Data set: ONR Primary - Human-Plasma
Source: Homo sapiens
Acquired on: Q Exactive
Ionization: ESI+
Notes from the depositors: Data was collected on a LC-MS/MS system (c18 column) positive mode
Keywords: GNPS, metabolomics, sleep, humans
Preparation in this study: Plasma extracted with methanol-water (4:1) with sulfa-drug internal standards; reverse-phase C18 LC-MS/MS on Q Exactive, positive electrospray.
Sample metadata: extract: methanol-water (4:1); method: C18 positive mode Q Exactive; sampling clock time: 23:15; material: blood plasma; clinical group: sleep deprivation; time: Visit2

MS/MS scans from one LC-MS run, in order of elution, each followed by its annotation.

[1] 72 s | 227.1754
227.175 33 = C12H23N2O2+ (precursor)
209.165 24 = C12H21N2O+ (loss of H2O)
101.115 4
100.112 100 = C6H14N+
83.086 5 = C6H11+
55.055 3
Annotation?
Ion formula C12H23N2O2+; adduct and structure open.

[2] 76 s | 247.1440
230.288 7
223.845 7
212.013 6
208.877 7
188.070 100 = C11H10NO2+ (loss of C3H9N)
160.060 41
146.060 50 = C9H8NO+
144.081 12 = C10H10N+
132.065 42
132.011 10
105.115 5
102.055 6 = C4H8NO2+
86.060 8 = C4H8NO+
72.960 7
60.081 64 = C3H10N+
Identity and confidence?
Ion formula C14H19N2O2+; adduct and structure open. Class: Carboxylic acids and derivatives.

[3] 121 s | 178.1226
178.123 100 = C11H16NO+ (precursor)
172.952 7
155.975 21
119.049 54 = C8H7O+ (loss of C3H9N)
102.055 27
91.054 19 = C7H7+ (loss of C4H9NO)
64.969 6
58.066 25 = C3H8N+
56.050 8 = C3H6N+
What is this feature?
Ion formula C11H16NO+; adduct and structure open.
Structure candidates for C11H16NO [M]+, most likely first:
- 0.29 (2-formylphenyl)methyl-trimethylazanium, C[N+](C)(C)Cc1ccccc1C=O
- 0.17 trimethyl(phenacyl)azanium, C[N+](C)(C)CC(=O)c1ccccc1
- 0.06 trimethyl-(4-methylbenzoyl)azanium, Cc1ccc(C(=O)[N+](C)(C)C)cc1
- 0.05 [(E)-2-(4-hydroxyphenyl)ethenyl]-trimethylazanium, C[N+](C)(C)C=Cc1ccc(O)cc1
- 0.05 (3-formylphenyl)methyl-trimethylazanium, C[N+](C)(C)Cc1cccc(C=O)c1
- 0.38 none of these

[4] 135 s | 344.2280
327.200 23 = C14H31O8+ (loss of NH3)
283.174 4
177.111 15 = C8H17O4+ (piece *CCOCCOCCOCCO)
133.086 61 = C6H13O3+ (piece *CCOCCOCCO)
89.060 100 = C4H9O2+ (piece *CCOCCO)
Best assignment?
Best structure, with high confidence: heptaethylene glycol, OCCOCCOCCOCCOCCOCCOCCO (C14H30O8, [M+NH4]+).
Structure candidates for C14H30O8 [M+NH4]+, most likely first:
- 0.95 heptaethylene glycol, OCCOCCOCCOCCOCCOCCOCCO
- 0.05 none of these

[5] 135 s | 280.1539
280.153 42 = C15H22NO4+ (precursor)
200.103 4
142.947 4
136.153 4
136.141 4
85.029 100 = C4H5O2+
69.045 4
60.081 15 = C3H10N+
Annotation?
Ion formula C15H22NO4+; adduct and structure open.

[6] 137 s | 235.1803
235.181 15 = C14H23N2O+ (precursor)
189.087 3
102.055 14
86.096 100 = C5H12N+
Best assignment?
Ion C14H23N2O+, likely [M+H]+ of C14H22N2O; structure open.

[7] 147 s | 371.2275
177.112 11 = C8H17O4+ (piece *CCOCCOCCOCCO)
133.086 47 = C6H13O3+ (piece *CCOCCOCCO)
89.060 100 = C4H9O2+ (piece *CCOCCO)
87.044 5 = C4H7O2+
Best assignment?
Best structure, with high confidence: Octaethylene glycol, OCCOCCOCCOCCOCCOCCOCCOCCO (C16H34O9, [M+H]+).
Structure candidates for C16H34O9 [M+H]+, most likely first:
- 0.92 Octaethylene glycol, OCCOCCOCCOCCOCCOCCOCCOCCO
- 0.08 none of these

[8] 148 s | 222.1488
222.148 100 = C13H20NO2+ (precursor)
204.138 43 = C13H18NO+ (loss of H2O)
176.981 11
116.068 7
58.066 6 = C3H8N+
Which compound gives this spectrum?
Ion formula C13H20NO2+; adduct and structure open.

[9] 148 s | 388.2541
371.228 15 = C16H35O9+ (loss of NH3)
177.112 16 = C8H17O4+ (piece *CCOCCOCCOCCO)
133.086 58 = C6H13O3+ (piece *CCOCCOCCO)
89.060 100 = C4H9O2+ (piece *CCOCCO)
87.044 4 = C4H7O2+
What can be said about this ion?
Best structure, with high confidence: Octaethylene glycol, OCCOCCOCCOCCOCCOCCOCCOCCO (C16H34O9, [M+NH4]+). Class: Organooxygen compounds.
Structure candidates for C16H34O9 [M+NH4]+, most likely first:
- 0.90 Octaethylene glycol, OCCOCCOCCOCCOCCOCCOCCOCCO
- 0.10 none of these

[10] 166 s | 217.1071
217.107 50 = C10H17O5+ (precursor)
173.081 24 = C8H13O4+ (loss of C2H4O)
157.026 8
155.070 100 = C8H11O3+ (loss of C2H6O2)
129.055 8 = C6H9O3+ (loss of C4H8O2)
127.075 8 = C7H11O2+ (loss of C3H6O3)
111.044 38 = C6H7O2+
83.049 12 = C5H7O+
70.046 4
55.055 9 = C4H7+
Which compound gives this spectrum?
Ion C10H17O5+, likely [M+H]+ of C10H16O5; structure open.
Structure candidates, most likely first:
- 0.30 Lactone G (AA-DEG), O=C1CCCCC(=O)OCCOCCO1 as [M+H]+
- 0.17 bis(2-hydroxyethyl) hexanedioate, O=C(CCCCC(=O)OCCO)OCCO as [M+H-H2O]+
- 0.53 none of these

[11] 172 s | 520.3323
503.306 3 = C22H47O12+ (loss of NH3)
177.112 15 = C8H17O4+ (piece *CCOCCOCCOCCO)
133.086 60 = C6H13O3+ (piece *CCOCCOCCO)
89.060 100 = C4H9O2+ (piece *CCOCCO)
87.044 10 = C4H7O2+
Annotation?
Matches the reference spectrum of undecaethylene glycol. Formula C22H46O12, ion [M+NH4]+, structure OCCOCCOCCOCCOCCOCCOCCOCCOCCOCCOCCO.

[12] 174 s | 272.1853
272.185 59 = C14H26NO4+ (precursor)
227.184 4
226.180 100 = C13H24NO2+ (loss of CH2O2)
226.159 5
208.170 10 = C13H22NO+ (loss of CH2O2 + H2O)
173.117 3
72.081 21 = C4H10N+
Which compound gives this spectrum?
Ion C14H26NO4+, likely [M+H]+ of C14H25NO4; structure open. Class: Carboxylic acids and derivatives.

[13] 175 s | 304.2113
304.212 51 = C15H30NO5+ (precursor)
245.138 4 = C12H21O5+ (loss of C3H9N)
227.128 4 = C12H19O4+ (loss of C3H11NO)
145.049 10 = C6H9O4+
125.096 8 = C8H13O+
85.028 100 = C4H5O2+
60.081 13 = C3H10N+
Which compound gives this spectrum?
Fragments are those of a acylcarnitine. Mass fits CAR 8:0;O, C15H29NO5, as [M+H]+.

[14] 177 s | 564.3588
177.112 13 = C8H17O4+
133.086 54 = C6H13O3+
131.070 5 = C6H11O3+
89.060 100 = C4H9O2+
87.044 9 = C4H7O2+
What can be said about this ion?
Tentative: dodecaethylene glycol (C24H50O13, [M+NH4]+), C(COCCOCCOCCOCCOCCOCCOCCOCCO)OCCOCCOCCO, or a close isomer.

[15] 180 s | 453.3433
453.343 100 = C24H45N4O4+ (precursor)
436.337 5
435.332 38 = C24H43N4O3+ (loss of H2O)
336.226 11
326.280 6 = C18H36N3O2+
228.160 2
227.175 4 = C12H23N2O2+
226.191 14 = C12H24N3O+
211.152 2
210.149 34 = C12H20NO2+
209.165 43 = C12H21N2O+
182.154 12 = C11H20NO+
140.070 2 = C7H10NO2+
139.086 4 = C7H11N2O+
128.071 4 = C6H10NO2+
117.139 2
111.044 2
100.112 49 = C6H14N+
83.085 5 = C6H11+
55.055 2
What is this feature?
Ion formula C24H45N4O4+; adduct and structure open. Class: Lactams.

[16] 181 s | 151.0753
151.075 34 = C9H11O2+ (precursor)
133.065 8 = C9H9O+ (loss of H2O)
124.084 8
123.080 100 = C8H11O+ (loss of CO)
121.088 7
120.061 6
105.070 38 = C8H9+ (loss of CH2O2)
95.085 26 = C7H11+ (loss of C2O2)
79.054 22 = C6H7+ (loss of C3H4O2)
77.021 5
73.007 6
67.055 5 = C5H7+ (loss of C4H4O2)
55.018 6 = C3H3O+ (loss of C6H8O)
Which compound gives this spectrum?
Ion formula C9H11O2+; adduct and structure open.

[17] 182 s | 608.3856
177.112 15 = C8H17O4+
133.086 57 = C6H13O3+
89.060 100 = C4H9O2+
87.044 12 = C4H7O2+
Best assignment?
C26H54O14, [M+NH4]+: HO-PEG13-OH or an isomer (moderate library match). OCCOCCOCCOCCOCCOCCOCCOCCOCCOCCOCCOCCOCCO

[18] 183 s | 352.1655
205.097 28 = C11H13N2O2+
188.070 57 = C11H10NO2+
120.081 100 = C8H10N+
92.046 6
Identity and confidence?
H-phe-trp-oh, NC(Cc1ccccc1)C(=O)NC(Cc1c[nH]c2ccccc12)C(=O)O or a close isomer (C20H21N3O3, [M+H]+). Class: Carboxylic acids and derivatives.
Structure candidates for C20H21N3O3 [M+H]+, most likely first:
- 0.99 H-phe-trp-oh, NC(Cc1ccccc1)C(=O)NC(Cc1c[nH]c2ccccc12)C(=O)O
- 0.01 none of these
